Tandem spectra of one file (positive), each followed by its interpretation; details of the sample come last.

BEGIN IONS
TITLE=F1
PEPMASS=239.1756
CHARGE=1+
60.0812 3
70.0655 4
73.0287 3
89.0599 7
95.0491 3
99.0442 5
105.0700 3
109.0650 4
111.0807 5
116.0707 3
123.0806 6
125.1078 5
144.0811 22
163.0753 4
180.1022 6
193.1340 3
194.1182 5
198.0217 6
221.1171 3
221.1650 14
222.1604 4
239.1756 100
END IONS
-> Ion formula probably C13H23N2O2+. RT 2.7 min.
Peaks:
60.0812: C3H10N+
70.0655: C4H8N+
73.0287: C3H5O2+
95.0491: C6H7O+
99.0442: C5H7O2+
105.0700: C8H9+
109.0650: C7H9O+
111.0807: C7H11O+
116.0707: C5H10NO2+
123.0806: C8H11O+
125.1078: C7H13N2+
144.0811: C10H10N+ loss of C3H13NO2
180.1022: C10H14NO2+ loss of C3H9N
193.1340: C11H17N2O+ loss of C2H6O
194.1182: C11H16NO2+ loss of C2H7N
221.1650: C13H21N2O+ loss of H2O
239.1756: C13H23N2O2+ precursor

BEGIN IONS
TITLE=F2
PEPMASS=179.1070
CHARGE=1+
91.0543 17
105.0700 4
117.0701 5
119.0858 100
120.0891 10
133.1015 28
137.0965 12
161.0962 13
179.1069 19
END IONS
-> The ion is C11H15O2+. RT 2.7 min.
Peaks:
91.0543: C7H7+ loss of C4H8O2
105.0700: C8H9+ loss of C3H6O2
117.0701: C9H9+ loss of C2H6O2
119.0858: C9H11+ loss of C2H4O2
133.1015: C10H13+ loss of CH2O2
137.0965: C9H13O+ loss of C2H2O
161.0962: C11H13O+ loss of H2O
179.1069: C11H15O2+ precursor

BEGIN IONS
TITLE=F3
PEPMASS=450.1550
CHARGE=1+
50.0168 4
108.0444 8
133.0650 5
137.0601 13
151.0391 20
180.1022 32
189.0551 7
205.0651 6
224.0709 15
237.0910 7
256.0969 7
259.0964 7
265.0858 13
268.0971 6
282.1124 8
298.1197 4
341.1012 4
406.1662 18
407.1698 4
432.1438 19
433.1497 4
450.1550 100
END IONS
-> Ion C25H24NO7+, likely [M+H]+ of C25H23NO7; structure open. RT 2.9 min.
Peaks:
108.0444: C6H6NO+
133.0650: C9H9O+
137.0601: C8H9O2+
151.0391: C8H7O3+
180.1022: C10H14NO2+
189.0551: C11H9O3+
205.0651: C15H9O+
224.0709: C14H10NO2+
237.0910: C16H13O2+
256.0969: C15H14NO3+
259.0964: C15H15O4+
265.0858: C17H13O3+
268.0971: C16H14NO3+
282.1124: C17H16NO3+
298.1197: C18H18O4+•
341.1012: C19H17O6+
406.1662: C24H24NO5+ loss of CO2
432.1438: C25H22NO6+ loss of H2O
450.1550: C25H24NO7+ precursor

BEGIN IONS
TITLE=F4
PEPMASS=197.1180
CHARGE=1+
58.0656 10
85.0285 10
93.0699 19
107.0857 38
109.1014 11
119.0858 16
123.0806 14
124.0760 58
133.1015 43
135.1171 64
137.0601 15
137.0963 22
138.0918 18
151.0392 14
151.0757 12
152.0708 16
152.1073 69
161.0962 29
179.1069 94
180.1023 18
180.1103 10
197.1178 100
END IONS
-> The ion is C11H17O3+. RT 2.9 min.
Peaks:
85.0285: C4H5O2+
93.0699: C7H9+
107.0857: C8H11+ loss of C3H6O3
109.1014: C8H13+ loss of C3H4O3
119.0858: C9H11+ loss of C2H6O3
123.0806: C8H11O+ loss of C3H6O2
133.1015: C10H13+ loss of CH2O2 + H2O
135.1171: C10H15+ loss of CH2O3
137.0601: C8H9O2+ loss of C3H8O
137.0963: C9H13O+ loss of C2H4O2
151.0757: C9H11O2+ loss of C2H6O
161.0962: C11H13O+ loss of 2 H2O
179.1069: C11H15O2+ loss of H2O
197.1178: C11H17O3+ precursor
Possible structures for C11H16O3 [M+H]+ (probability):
Loliolide, CC1(C)CC(O)CC2(C)OC(=O)C=C12, p=0.19
not listed, p=0.81

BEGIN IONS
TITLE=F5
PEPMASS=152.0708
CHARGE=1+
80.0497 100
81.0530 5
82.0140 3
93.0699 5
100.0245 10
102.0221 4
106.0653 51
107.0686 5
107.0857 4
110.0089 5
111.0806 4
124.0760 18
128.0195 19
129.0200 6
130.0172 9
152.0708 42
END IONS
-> The ion is C8H10NO2+. RT 2.9 min.
Peaks:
80.0497: C5H6N+ loss of C3H4O2
93.0699: C7H9+ loss of CHNO2
106.0653: C7H8N+ loss of CH2O2
124.0760: C7H10NO+ loss of CO
152.0708: C8H10NO2+ precursor

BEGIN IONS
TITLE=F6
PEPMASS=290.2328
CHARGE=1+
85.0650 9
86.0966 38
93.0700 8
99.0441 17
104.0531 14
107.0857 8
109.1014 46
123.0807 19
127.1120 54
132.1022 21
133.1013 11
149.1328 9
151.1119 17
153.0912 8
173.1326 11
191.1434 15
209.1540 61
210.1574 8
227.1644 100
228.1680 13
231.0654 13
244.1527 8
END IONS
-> The ion is C15H32NO4+. RT 2.9 min.
Peaks:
85.0650: C5H9O+
93.0700: C7H9+
99.0441: C5H7O2+
107.0857: C8H11+
109.1014: C8H13+
123.0807: C8H11O+
127.1120: C8H15O+
133.1013: C10H13+
149.1328: C11H17+
151.1119: C10H15O+
153.0912: C9H13O2+
173.1326: C13H17+
191.1434: C13H19O+ loss of C2H13NO3
209.1540: C13H21O2+ loss of C2H11NO2
227.1644: C13H23O3+ loss of C2H9NO

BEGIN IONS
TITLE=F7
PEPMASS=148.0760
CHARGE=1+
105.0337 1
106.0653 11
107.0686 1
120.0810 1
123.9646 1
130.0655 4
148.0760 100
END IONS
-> The ion is C9H10NO+. RT 2.9 min.
Peaks:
105.0337: C7H5O+ loss of C2H5N
106.0653: C7H8N+ loss of C2H2O
120.0810: C8H10N+ loss of CO
130.0655: C9H8N+ loss of H2O
148.0760: C9H10NO+ precursor

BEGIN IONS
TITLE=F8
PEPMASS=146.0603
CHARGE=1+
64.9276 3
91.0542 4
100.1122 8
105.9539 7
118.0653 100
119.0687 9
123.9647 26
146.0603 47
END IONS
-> The ion is C9H8NO+. RT 3.0 min.
Peaks:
118.0653: C8H8N+ loss of CO
146.0603: C9H8NO+ precursor

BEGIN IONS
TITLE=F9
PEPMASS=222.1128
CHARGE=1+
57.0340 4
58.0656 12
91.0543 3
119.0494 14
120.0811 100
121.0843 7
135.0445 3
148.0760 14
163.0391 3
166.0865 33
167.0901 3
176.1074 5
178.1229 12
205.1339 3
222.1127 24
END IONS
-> [M+H]+ of C12H15NO3; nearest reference CCC(=O)NC(Cc1ccccc1)C(=O)O, or a close isomer. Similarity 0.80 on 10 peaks. RT 3.0 min.
Peaks:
57.0340: C3H5O+
58.0656: C3H8N+
91.0543: C7H7+
120.0811: C8H10N+
166.0865: C9H12NO2+ loss of C3H4O
176.1074: C11H14NO+ loss of CH2O2
222.1127: C12H16NO3+ precursor

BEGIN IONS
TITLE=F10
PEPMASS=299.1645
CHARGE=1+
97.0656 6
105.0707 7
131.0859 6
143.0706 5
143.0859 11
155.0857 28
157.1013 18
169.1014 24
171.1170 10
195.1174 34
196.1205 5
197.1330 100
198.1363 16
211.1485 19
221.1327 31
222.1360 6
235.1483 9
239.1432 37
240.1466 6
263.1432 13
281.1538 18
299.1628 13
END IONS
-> The ion is C19H23O3+. RT 3.0 min.
Peaks:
97.0656: C6H9O+
105.0707: C8H9+
131.0859: C10H11+
143.0706: C7H11O3+
143.0859: C11H11+
155.0857: C12H11+
157.1013: C12H13+
169.1014: C13H13+
171.1170: C13H15+
195.1174: C15H15+
197.1330: C15H17+
211.1485: C16H19+ loss of C3H4O3
221.1327: C17H17+ loss of C2H6O3
235.1483: C18H19+ loss of CH2O2 + H2O
239.1432: C17H19O+ loss of C2H4O2
263.1432: C19H19O+ loss of 2 H2O
281.1538: C19H21O2+ loss of H2O
299.1628: C19H23O3+ precursor

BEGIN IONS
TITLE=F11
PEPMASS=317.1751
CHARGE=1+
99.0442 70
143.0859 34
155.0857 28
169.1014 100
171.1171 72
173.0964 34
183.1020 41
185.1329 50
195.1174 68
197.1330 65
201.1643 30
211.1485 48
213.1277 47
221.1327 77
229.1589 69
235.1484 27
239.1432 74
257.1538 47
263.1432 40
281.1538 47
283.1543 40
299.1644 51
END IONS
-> The ion is C19H25O4+. RT 3.0 min.
Peaks:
99.0442: C5H7O2+
143.0859: C11H11+
155.0857: C12H11+
169.1014: C13H13+
171.1171: C13H15+
173.0964: C12H13O+
183.1020: C10H15O3+
185.1329: C14H17+
195.1174: C15H15+
197.1330: C15H17+
201.1643: C15H21+
211.1485: C16H19+
213.1277: C15H17O+
221.1327: C17H17+ loss of C2H8O4
229.1589: C16H21O+ loss of C3H4O3
235.1484: C18H19+ loss of CH6O4
239.1432: C17H19O+ loss of C2H6O3
257.1538: C17H21O2+ loss of C2H4O2
263.1432: C19H19O+ loss of 3 H2O
281.1538: C19H21O2+ loss of 2 H2O
299.1644: C19H23O3+ loss of H2O

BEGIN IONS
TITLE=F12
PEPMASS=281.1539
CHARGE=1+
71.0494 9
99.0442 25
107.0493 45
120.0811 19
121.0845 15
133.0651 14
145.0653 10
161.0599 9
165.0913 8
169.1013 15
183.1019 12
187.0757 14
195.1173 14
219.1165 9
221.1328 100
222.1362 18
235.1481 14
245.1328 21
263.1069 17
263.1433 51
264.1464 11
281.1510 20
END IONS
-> Formula only (level 4): ion C19H21O2+; adduct uncertain. May be an in-source fragment of F10. RT 3.0 min.
Peaks:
71.0494: C4H7O+
99.0442: C5H7O2+
107.0493: C7H7O+
133.0651: C9H9O+
145.0653: C10H9O+
161.0599: C10H9O2+
165.0913: C10H13O2+
169.1013: C13H13+
187.0757: C12H11O2+ loss of C7H10
195.1173: C15H15+ loss of C4H6O2
219.1165: C17H15+ loss of C2H6O2
221.1328: C17H17+ loss of C2H4O2
235.1481: C18H19+ loss of CH2O2
245.1328: C19H17+ loss of 2 H2O
263.1433: C19H19O+ loss of H2O
281.1510: C19H21O2+ precursor

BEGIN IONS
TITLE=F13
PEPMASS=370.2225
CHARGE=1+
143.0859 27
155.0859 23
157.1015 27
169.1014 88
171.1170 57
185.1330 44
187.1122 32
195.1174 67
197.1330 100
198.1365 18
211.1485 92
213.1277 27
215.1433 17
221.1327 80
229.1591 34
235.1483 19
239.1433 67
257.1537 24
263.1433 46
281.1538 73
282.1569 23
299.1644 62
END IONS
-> Ion C19H32NO6+, likely [M+NH4]+ of C19H28O6; structure open. RT 3.1 min.
Peaks:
143.0859: C11H11+
155.0859: C12H11+
157.1015: C12H13+
169.1014: C13H13+
171.1170: C13H15+
185.1330: C14H17+
187.1122: C13H15O+
195.1174: C15H15+
197.1330: C15H17+
211.1485: C16H19+
221.1327: C17H17+
229.1591: C16H21O+
235.1483: C18H19+
239.1433: C17H19O+
257.1537: C17H21O2+
281.1538: C19H21O2+ loss of H11NO4
299.1644: C19H23O3+ loss of H9NO3

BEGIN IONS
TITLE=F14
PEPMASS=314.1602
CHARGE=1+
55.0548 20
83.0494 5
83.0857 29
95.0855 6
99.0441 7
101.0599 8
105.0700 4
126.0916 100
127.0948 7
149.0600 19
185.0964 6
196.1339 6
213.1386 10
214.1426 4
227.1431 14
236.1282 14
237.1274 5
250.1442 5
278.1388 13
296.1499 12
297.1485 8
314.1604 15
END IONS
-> The ion is C15H24NO6+. RT 3.1 min.
Peaks:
55.0548: C4H7+
83.0494: C5H7O+
83.0857: C6H11+
95.0855: C7H11+
99.0441: C5H7O2+
101.0599: C5H9O2+
126.0916: C7H12NO+
149.0600: C9H9O2+
185.0964: C13H13O+
196.1339: C11H18NO2+
236.1282: C13H18NO3+ loss of C2H6O3
250.1442: C14H20NO3+ loss of CH2O2 + H2O
278.1388: C15H20NO4+ loss of 2 H2O
296.1499: C15H22NO5+ loss of H2O
314.1604: C15H24NO6+ precursor

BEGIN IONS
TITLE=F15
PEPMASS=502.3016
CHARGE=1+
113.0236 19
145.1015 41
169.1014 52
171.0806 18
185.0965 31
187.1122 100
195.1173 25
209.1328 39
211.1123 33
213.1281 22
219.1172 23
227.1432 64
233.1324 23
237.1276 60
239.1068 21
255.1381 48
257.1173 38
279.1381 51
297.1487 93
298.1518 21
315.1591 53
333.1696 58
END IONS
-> Ion C25H44NO9+, likely [M+NH4]+ of C25H40O9; structure open. RT 3.1 min.
Peaks:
113.0236: C5H5O3+
145.1015: C11H13+
169.1014: C13H13+
171.0806: C12H11O+
185.0965: C13H13O+
187.1122: C13H15O+
195.1173: C15H15+
209.1328: C16H17+
211.1123: C15H15O+
213.1281: C15H17O+
219.1172: C17H15+
227.1432: C16H19O+
233.1324: C18H17+
237.1276: C17H17O+
239.1068: C16H15O2+
255.1381: C17H19O2+
257.1173: C16H17O3+

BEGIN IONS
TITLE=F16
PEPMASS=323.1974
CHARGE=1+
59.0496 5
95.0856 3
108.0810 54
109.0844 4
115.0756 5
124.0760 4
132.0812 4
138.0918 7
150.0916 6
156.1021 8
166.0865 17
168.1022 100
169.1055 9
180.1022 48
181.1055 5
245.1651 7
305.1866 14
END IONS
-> Ion formula probably C17H27N2O4+. RT 3.1 min.
Peaks:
59.0496: C3H7O+
108.0810: C7H10N+
115.0756: C6H11O2+
138.0918: C8H12NO+
150.0916: C9H12NO+
156.1021: C8H14NO2+
166.0865: C9H12NO2+
168.1022: C9H14NO2+
180.1022: C10H14NO2+
245.1651: C15H21N2O+ loss of C2H6O3
305.1866: C17H25N2O3+ loss of H2O

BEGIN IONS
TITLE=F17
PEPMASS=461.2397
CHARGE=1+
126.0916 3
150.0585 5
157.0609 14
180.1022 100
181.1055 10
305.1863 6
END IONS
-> No annotation. RT 3.2 min.

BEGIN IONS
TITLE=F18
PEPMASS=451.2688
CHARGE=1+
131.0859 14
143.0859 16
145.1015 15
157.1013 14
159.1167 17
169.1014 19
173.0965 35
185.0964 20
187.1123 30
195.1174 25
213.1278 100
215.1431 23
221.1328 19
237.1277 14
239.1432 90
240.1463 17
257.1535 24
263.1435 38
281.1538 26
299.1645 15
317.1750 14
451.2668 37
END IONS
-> Ion C25H39O7+, likely [M+H]+ of C25H38O7; structure open. RT 3.2 min.
Peaks:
131.0859: C10H11+
143.0859: C11H11+
145.1015: C11H13+
157.1013: C12H13+
159.1167: C12H15+
169.1014: C13H13+
173.0965: C12H13O+
185.0964: C13H13O+
187.1123: C13H15O+
195.1174: C15H15+
213.1278: C15H17O+
215.1431: C15H19O+
221.1328: C17H17+
237.1277: C17H17O+
239.1432: C17H19O+
257.1535: C17H21O2+
317.1750: C19H25O4+
451.2668: C25H39O7+ precursor

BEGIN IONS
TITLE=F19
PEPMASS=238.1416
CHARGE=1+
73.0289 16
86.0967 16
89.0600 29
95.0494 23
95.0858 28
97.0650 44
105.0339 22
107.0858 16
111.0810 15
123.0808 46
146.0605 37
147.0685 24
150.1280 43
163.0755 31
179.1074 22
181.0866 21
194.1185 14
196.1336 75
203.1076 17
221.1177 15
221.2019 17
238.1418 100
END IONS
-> The ion is C11H21NNaO3+. This ion alone may not settle the call. RT 3.3 min.
Peaks:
73.0289: C3H5O2+
86.0967: C5H12N+
95.0494: C6H7O+
95.0858: C7H11+
97.0650: C6H9O+
105.0339: C7H5O+
107.0858: C8H11+
111.0810: C7H11O+
123.0808: C8H11O+
150.1280: C10H16N+ loss of CH5NaO3
179.1074: C11H15O2+ loss of H6NNaO
196.1336: C11H18NO2+ loss of H3NaO
238.1418: C11H21NNaO3+ precursor

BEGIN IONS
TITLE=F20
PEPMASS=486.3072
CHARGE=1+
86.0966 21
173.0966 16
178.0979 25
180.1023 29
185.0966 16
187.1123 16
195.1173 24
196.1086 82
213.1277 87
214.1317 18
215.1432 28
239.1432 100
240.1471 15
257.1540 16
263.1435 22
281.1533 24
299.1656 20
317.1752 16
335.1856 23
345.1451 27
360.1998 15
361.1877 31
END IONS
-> The ion is C25H44NO8+. RT 3.3 min.
Peaks:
173.0966: C12H13O+
180.1023: C10H14NO2+
185.0966: C13H13O+
187.1123: C13H15O+
195.1173: C15H15+
213.1277: C15H17O+
215.1432: C15H19O+
239.1432: C17H19O+
257.1540: C17H21O2+
263.1435: C19H19O+
361.1877: C17H29O8+

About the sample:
Species: Homo sapiens
MS platform: Q Exactive
Study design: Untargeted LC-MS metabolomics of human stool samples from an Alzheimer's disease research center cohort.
Material: stool
Dataset: U19 Stanford ADRC Samples
MassIVE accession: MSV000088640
